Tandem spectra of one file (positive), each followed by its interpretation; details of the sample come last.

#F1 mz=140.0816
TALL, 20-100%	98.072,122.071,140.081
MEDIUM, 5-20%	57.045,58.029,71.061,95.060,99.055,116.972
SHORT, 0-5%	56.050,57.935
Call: Composition C6H10N3O+; not identified further. Eluted at 7.4 min.
Peak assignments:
  140.081 precursor
  122.071 C6H8N3+
  99.055 C4H7N2O+
  98.072 C4H8N3+
  95.060 C5H7N2+
  71.061 C3H7N2+
  58.029 C2H4NO+
  57.045 C2H5N2+
  56.050 C3H6N+

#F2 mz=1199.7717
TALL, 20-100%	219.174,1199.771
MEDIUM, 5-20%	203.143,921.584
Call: C73H108O12, seen as [M+Na]+; assigned to Antioxidant 1010, CC(C)(C)c1cc(CCC(=O)OCC(COC(=O)CCc2cc(C(C)(C)C)c(O)c(C(C)(C)C)c2)(COC(=O)CCc2cc(C(C)(C)C)c(O)c(C(C)(C)C)c2)COC(=O)CCc2cc(C(C)(C)C)c(O)c(C(C)(C)C)c2)cc(C(C)(C)C)c1O. Eluted at 7.4 min.
Peak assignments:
  1199.771 precursor
  921.584 C56H82NaO9+
  219.174 C15H23O+
  203.143 C14H19O+
Possible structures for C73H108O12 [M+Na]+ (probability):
  Antioxidant 1010, CC(C)(C)c1cc(CCC(=O)OCC(COC(=O)CCc2cc(C(C)(C)C)c(O)c(C(C)(C)C)c2)(COC(=O)CCc2cc(C(C)(C)C)c(O)c(C(C)(C)C)c2)COC(=O)CCc2cc(C(C)(C)C)c(O)c(C(C)(C)C)c2)cc(C(C)(C)C)c1O 0.92
  other 0.08

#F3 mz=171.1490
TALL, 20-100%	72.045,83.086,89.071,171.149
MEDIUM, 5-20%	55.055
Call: C9H19N2O+; most likely C9H18N2O as [M+H]+. No structure assigned. Eluted at 7.5 min.
Peak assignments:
  171.149 precursor
  89.071 C3H9N2O+
  83.086 C6H11+
  72.045 C3H6NO+
  55.055 C4H7+
Possible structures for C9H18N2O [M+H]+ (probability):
  3-Cyclohexyl-1,1-dimethylurea, CN(C)C(=O)NC1CCCCC1 0.28
  other 0.72

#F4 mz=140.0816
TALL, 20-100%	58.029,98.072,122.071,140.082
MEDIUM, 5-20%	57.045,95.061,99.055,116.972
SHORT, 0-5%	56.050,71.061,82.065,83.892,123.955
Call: Composition C6H10N3O+; not identified further. Eluted at 7.3 min.
Peak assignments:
  140.082 precursor
  122.071 C6H8N3+
  99.055 C4H7N2O+
  98.072 C4H8N3+
  95.061 C5H7N2+
  58.029 C2H4NO+
  57.045 C2H5N2+
  56.050 C3H6N+

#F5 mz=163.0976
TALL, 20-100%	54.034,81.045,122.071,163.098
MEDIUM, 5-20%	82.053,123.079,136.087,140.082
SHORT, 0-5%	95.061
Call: Composition C8H11N4+; not identified further. Eluted at 7.5 min.
Peak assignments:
  163.098 precursor
  136.087 C7H10N3+
  122.071 C6H8N3+
  95.061 C5H7N2+
  81.045 C4H5N2+
  54.034 C3H4N+

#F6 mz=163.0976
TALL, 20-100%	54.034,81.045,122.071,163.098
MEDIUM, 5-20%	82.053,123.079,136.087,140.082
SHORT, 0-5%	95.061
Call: Composition C8H11N4+; not identified further. Eluted at 7.3 min.
Peak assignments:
  163.098 precursor
  136.087 C7H10N3+
  122.071 C6H8N3+
  95.061 C5H7N2+
  81.045 C4H5N2+
  54.034 C3H4N+

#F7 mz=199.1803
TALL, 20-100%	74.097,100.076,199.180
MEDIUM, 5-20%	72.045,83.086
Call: C11H23N2O+; most likely C11H22N2O as [M+H]+. No structure assigned. Eluted at 7.2 min.
Peak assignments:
  199.180 precursor
  100.076 C5H10NO+
  83.086 C6H11+
  74.097 C4H12N+
  72.045 C3H6NO+
Possible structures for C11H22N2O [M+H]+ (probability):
  3-cyclohexyl-1,1-diethylurea, CCN(CC)C(=O)NC1CCCCC1 0.20
  other 0.80

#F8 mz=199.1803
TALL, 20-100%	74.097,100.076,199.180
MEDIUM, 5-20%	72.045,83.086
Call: C11H23N2O+; most likely C11H22N2O as [M+H]+. No structure assigned. Class: Organic carbonic acids and derivatives. Eluted at 7.5 min.
Peak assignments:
  199.180 precursor
  100.076 C5H10NO+
  83.086 C6H11+
  74.097 C4H12N+
  72.045 C3H6NO+
Possible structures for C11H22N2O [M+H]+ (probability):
  3-cyclohexyl-1,1-diethylurea, CCN(CC)C(=O)NC1CCCCC1 0.20
  other 0.80

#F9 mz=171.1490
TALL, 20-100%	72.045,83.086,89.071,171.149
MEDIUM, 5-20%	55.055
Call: C9H19N2O+; most likely C9H18N2O as [M+H]+. No structure assigned. Eluted at 7.2 min.
Peak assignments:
  171.149 precursor
  89.071 C3H9N2O+
  83.086 C6H11+
  72.045 C3H6NO+
  55.055 C4H7+
Possible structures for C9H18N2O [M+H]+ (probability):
  3-Cyclohexyl-1,1-dimethylurea, CN(C)C(=O)NC1CCCCC1 0.28
  other 0.72

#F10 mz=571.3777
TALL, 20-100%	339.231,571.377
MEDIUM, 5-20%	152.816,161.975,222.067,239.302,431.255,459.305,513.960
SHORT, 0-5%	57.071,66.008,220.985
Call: Not annotated. Eluted at 7.2 min.

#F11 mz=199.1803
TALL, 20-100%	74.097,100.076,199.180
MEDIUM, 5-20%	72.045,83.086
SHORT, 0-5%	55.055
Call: C11H23N2O+; most likely C11H22N2O as [M+H]+. No structure assigned. Eluted at 7.3 min.
Peak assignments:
  199.180 precursor
  100.076 C5H10NO+
  83.086 C6H11+
  74.097 C4H12N+
  72.045 C3H6NO+
Possible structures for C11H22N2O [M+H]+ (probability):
  3-cyclohexyl-1,1-diethylurea, CCN(CC)C(=O)NC1CCCCC1 0.20
  other 0.80

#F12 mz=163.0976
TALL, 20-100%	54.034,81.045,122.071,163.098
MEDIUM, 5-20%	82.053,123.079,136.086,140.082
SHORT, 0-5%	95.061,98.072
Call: Composition C8H11N4+; not identified further. Eluted at 7.2 min.
Peak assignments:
  163.098 precursor
  136.086 C7H10N3+
  122.071 C6H8N3+
  98.072 C4H8N3+
  81.045 C4H5N2+
  54.034 C3H4N+

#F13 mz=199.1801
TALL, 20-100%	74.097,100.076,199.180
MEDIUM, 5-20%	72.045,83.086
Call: C11H23N2O+; most likely C11H22N2O as [M+H]+. No structure assigned. Eluted at 7.4 min.
Peak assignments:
  199.180 precursor
  100.076 C5H10NO+
  83.086 C6H11+
  74.097 C4H12N+
  72.045 C3H6NO+
Possible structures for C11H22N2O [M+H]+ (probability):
  3-cyclohexyl-1,1-diethylurea, CCN(CC)C(=O)NC1CCCCC1 0.20
  other 0.80

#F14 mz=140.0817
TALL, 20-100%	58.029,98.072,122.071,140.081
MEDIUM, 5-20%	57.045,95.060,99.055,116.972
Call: Composition C6H10N3O+; not identified further. Eluted at 7.5 min.
Peak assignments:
  140.081 precursor
  122.071 C6H8N3+
  99.055 C4H7N2O+
  98.072 C4H8N3+
  95.060 C5H7N2+
  58.029 C2H4NO+
  57.045 C2H5N2+

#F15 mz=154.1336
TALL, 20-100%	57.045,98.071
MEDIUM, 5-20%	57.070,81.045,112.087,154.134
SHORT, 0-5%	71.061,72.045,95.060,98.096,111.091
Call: C8H16N3+; most likely C8H15N3 as [M+H]+. No structure assigned. Eluted at 7.4 min.
Peak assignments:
  154.134 precursor
  112.087 C5H10N3+
  111.091 C6H11N2+
  98.071 C4H8N3+
  81.045 C4H5N2+
  57.070 C4H9+
  57.045 C2H5N2+

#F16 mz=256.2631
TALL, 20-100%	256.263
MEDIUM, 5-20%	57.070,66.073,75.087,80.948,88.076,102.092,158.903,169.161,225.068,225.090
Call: C16H34NO+; most likely C16H33NO as [M+H]+. No structure assigned. Eluted at 7.2 min.
Peak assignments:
  256.263 precursor
  102.092 C5H12NO+
  88.076 C4H10NO+
  57.070 C4H9+
Possible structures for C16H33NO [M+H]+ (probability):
  4-Dodecylmorpholine, CCCCCCCCCCCCN1CCOCC1 0.44
  other 0.56

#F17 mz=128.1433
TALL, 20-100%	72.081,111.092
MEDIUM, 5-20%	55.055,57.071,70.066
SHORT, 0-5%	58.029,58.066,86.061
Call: C8H18N+; most likely C8H17N as [M+H]+. No structure assigned. Eluted at 7.2 min.
Peak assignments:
  72.081 C4H10N+
  70.066 C4H8N+
  57.071 C4H9+
  55.055 C4H7+

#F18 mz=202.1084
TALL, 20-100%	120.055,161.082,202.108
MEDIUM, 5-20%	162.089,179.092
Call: Composition C10H12N5+; not identified further. Eluted at 7.4 min.
Peak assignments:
  202.108 precursor
  161.082 C8H9N4+
  120.055 C6H6N3+

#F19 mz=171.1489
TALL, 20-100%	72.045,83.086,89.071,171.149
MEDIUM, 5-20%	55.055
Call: C9H19N2O+; most likely C9H18N2O as [M+H]+. No structure assigned. Eluted at 7.3 min.
Peak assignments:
  171.149 precursor
  89.071 C3H9N2O+
  83.086 C6H11+
  72.045 C3H6NO+
  55.055 C4H7+
Possible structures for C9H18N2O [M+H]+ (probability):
  3-Cyclohexyl-1,1-dimethylurea, CN(C)C(=O)NC1CCCCC1 0.28
  other 0.72

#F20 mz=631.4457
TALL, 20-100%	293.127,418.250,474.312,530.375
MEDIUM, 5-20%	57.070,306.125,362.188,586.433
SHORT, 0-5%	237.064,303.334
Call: No confident match or formula. Eluted at 7.4 min.

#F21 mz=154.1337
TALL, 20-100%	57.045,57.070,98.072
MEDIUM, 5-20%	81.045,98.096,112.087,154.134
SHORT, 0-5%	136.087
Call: C8H16N3+; most likely C8H15N3 as [M+H]+. No structure assigned. Eluted at 7.3 min.
Peak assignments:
  154.134 precursor
  112.087 C5H10N3+
  98.096 C6H12N+
  98.072 C4H8N3+
  81.045 C4H5N2+
  57.070 C4H9+
  57.045 C2H5N2+

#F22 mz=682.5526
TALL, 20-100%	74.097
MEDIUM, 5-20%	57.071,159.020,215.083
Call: No annotation. Eluted at 7.4 min.

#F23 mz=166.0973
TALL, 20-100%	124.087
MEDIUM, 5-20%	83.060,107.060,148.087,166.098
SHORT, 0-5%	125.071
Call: C8H12N3O+; most likely C8H11N3O as [M+H]+. No structure assigned. Eluted at 7.5 min.
Peak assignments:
  166.098 precursor
  148.087 C8H10N3+
  125.071 C6H9N2O+
  124.087 C6H10N3+
  107.060 C6H7N2+
  83.060 C4H7N2+
Possible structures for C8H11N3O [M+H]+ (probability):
  N-(4,6-dimethylpyrimidin-2-yl)acetamide, CC(=O)Nc1nc(C)cc(C)n1 0.06
  1-(4,6-dimethyl-1,3,5-triazin-2-yl)propan-2-one, CC(=O)Cc1nc(C)nc(C)n1 0.05
  CC(=O)Nc1cnc(C)nc1C (in silico) 0.03
  N-(2,5-dimethylpyrimidin-4-yl)acetamide, CC(=O)Nc1nc(C)ncc1C (in silico) 0.03
  other 0.83

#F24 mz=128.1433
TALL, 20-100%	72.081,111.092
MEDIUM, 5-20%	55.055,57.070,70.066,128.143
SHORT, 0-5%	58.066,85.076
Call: C8H18N+; most likely C8H17N as [M+H]+. No structure assigned. Class: Organonitrogen compounds. Eluted at 7.5 min.
Peak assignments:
  128.143 precursor
  72.081 C4H10N+
  70.066 C4H8N+
  58.066 C3H8N+
  57.070 C4H9+
  55.055 C4H7+

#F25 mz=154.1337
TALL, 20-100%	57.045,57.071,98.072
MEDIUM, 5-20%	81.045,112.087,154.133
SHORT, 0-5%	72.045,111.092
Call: C8H16N3+; most likely C8H15N3 as [M+H]+. No structure assigned. Eluted at 7.5 min.
Peak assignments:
  154.133 precursor
  112.087 C5H10N3+
  98.072 C4H8N3+
  81.045 C4H5N2+
  57.071 C4H9+
  57.045 C2H5N2+

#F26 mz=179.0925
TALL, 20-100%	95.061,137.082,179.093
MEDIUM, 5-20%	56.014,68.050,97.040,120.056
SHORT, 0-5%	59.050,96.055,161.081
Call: Composition C8H11N4O+; not identified further. Eluted at 7.3 min.
Peak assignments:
  179.093 precursor
  137.082 C6H9N4+
  120.056 C6H6N3+
  97.040 C4H5N2O+
  95.061 C5H7N2+
  68.050 C4H6N+
  56.014 C2H2NO+

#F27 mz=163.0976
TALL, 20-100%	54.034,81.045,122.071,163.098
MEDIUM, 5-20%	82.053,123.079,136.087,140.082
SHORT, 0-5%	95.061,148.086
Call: Composition C8H11N4+; not identified further. Eluted at 7.4 min.
Peak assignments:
  163.098 precursor
  136.087 C7H10N3+
  122.071 C6H8N3+
  95.061 C5H7N2+
  81.045 C4H5N2+
  54.034 C3H4N+

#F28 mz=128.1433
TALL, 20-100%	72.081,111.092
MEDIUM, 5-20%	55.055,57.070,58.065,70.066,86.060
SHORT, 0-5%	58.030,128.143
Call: C8H18N+; most likely C8H17N as [M+H]+. No structure assigned. Eluted at 7.3 min.
Peak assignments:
  128.143 precursor
  72.081 C4H10N+
  70.066 C4H8N+
  58.065 C3H8N+
  57.070 C4H9+
  55.055 C4H7+

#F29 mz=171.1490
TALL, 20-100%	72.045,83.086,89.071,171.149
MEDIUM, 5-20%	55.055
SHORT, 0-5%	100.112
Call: C9H19N2O+; most likely C9H18N2O as [M+H]+. No structure assigned. Eluted at 7.4 min.
Peak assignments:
  171.149 precursor
  89.071 C3H9N2O+
  83.086 C6H11+
  72.045 C3H6NO+
  55.055 C4H7+
Possible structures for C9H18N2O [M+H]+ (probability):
  3-Cyclohexyl-1,1-dimethylurea, CN(C)C(=O)NC1CCCCC1 0.28
  other 0.72

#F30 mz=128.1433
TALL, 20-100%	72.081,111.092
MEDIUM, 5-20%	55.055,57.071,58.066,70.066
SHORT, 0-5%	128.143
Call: C8H18N+; most likely C8H17N as [M+H]+. No structure assigned. Eluted at 7.4 min.
Peak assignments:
  128.143 precursor
  72.081 C4H10N+
  70.066 C4H8N+
  58.066 C3H8N+
  57.071 C4H9+
  55.055 C4H7+

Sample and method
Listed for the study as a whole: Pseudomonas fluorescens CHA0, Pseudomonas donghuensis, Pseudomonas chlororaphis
Mass spectrometer: Q Exactive HF
Study design: Three plant-growth-promoting Pseudomonas strains and their Tn5 mutants were extracted with dichloromethane and profiled by LC-MS/MS. The design compares mutants with wild types to identify metabolites controlled by the GacS/GacA two-component system.
Preparation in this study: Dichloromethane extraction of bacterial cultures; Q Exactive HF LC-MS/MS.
Extract: dichloromethane
Study: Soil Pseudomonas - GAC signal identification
Keywords: pseudomonas, two component system, biocontrol, antifungal
